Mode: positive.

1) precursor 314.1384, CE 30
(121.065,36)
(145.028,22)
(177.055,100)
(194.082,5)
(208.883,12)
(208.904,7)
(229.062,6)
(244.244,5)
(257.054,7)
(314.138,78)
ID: The ion is C18H20NO4+. Likely class: Phenols. Retention 672 s.

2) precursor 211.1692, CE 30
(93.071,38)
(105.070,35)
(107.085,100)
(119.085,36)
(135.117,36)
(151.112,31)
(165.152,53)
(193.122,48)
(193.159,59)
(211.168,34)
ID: The ion is C13H23O2+. Retention 672 s.
Chance of each structure for C13H22O2 [M+H]+: Octahydro-2,5,5,8a-tetramethyl-7H-1-benzopyran-7-one, CC1CCC2C(C)(C)CC(=O)CC2(C)O1, p=22% | CC1CCC2COC(=O)CCC2(C)C1C, p=15% | CC(O)CC1OCC2=C1C(C)(C)CCC2, p=6% | something else, p=57%

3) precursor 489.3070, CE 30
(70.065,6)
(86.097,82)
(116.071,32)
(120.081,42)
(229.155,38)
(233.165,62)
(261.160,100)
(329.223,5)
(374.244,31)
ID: Ion C26H41N4O5+, likely [M+H]+ of C26H40N4O5; structure open. Likely class: Polypeptides. Retention 673 s.
Chance of each structure for C26H40N4O5 [M+H]+: CCC(C)C(N)C(=O)NC(Cc1ccccc1)C(=O)NC(C(=O)N1CCCC1C(=O)O)C(C)CC (in silico), p=9% | CCC(C)C(N)C(=O)NC(Cc1ccccc1)C(=O)NC(CC(C)C)C(=O)N1CCCC1C(=O)O (in silico), p=3% | CCC(C)C(NC(=O)C(Cc1ccccc1)NC(=O)C(N)CC(C)C)C(=O)N1CCCC1C(=O)O (in silico), p=3% | something else, p=85%

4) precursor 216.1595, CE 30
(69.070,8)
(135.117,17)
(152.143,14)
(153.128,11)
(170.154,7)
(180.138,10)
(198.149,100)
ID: Ion C11H22NO3+, likely [M+H]+ of C11H21NO3; structure open. Retention 674 s.
Chance of each structure for C11H21NO3 [M+H]+: 11-amino-11-oxoundecanoic acid, NC(=O)CCCCCCCCCC(=O)O (in silico), p=19% | 11-amino-2-oxoundecanoic acid, NCCCCCCCCCC(=O)C(=O)O, p=3% | something else, p=78%

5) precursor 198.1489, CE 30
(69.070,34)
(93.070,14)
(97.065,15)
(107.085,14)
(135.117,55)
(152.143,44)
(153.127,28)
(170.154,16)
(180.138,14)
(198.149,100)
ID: Fragment formulas: 152.143 C10H18N+, 135.117 C10H15+, 69.070 C5H9+. The ion is C11H20NO2+. Retention 674 s.

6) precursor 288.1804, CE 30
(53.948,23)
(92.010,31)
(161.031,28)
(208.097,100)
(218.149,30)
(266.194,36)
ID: The ion is C14H26NO5+. Another ion of the same compound would help confirm this. Retention 675 s.

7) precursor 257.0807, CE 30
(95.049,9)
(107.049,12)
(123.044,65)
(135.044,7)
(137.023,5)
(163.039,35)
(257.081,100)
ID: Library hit: Dihydrodaidzein; C15H12O4; [M+H]+; O=C1c2ccc(O)cc2OCC1c1ccc(O)cc1. Belongs to Phenylpropanoids and polyketides > Isoflavonoids. Retention 675 s.

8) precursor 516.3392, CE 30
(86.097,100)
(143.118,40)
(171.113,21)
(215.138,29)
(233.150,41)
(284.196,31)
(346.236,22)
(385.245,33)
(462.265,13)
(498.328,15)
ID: Ion C24H46N5O7+, likely [M+H]+ of C24H45N5O7; structure open. Likely class: Carboxylic acids and derivatives. Retention 677 s.

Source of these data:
Instrument: Thermo Q Exactive Orbitrap
Sample: run type: pooled QC; chromatography: Reversed phase; Thermo Hypersil GOLD aQ (100 x 2.1mm,1.9um); material: Feces
Study: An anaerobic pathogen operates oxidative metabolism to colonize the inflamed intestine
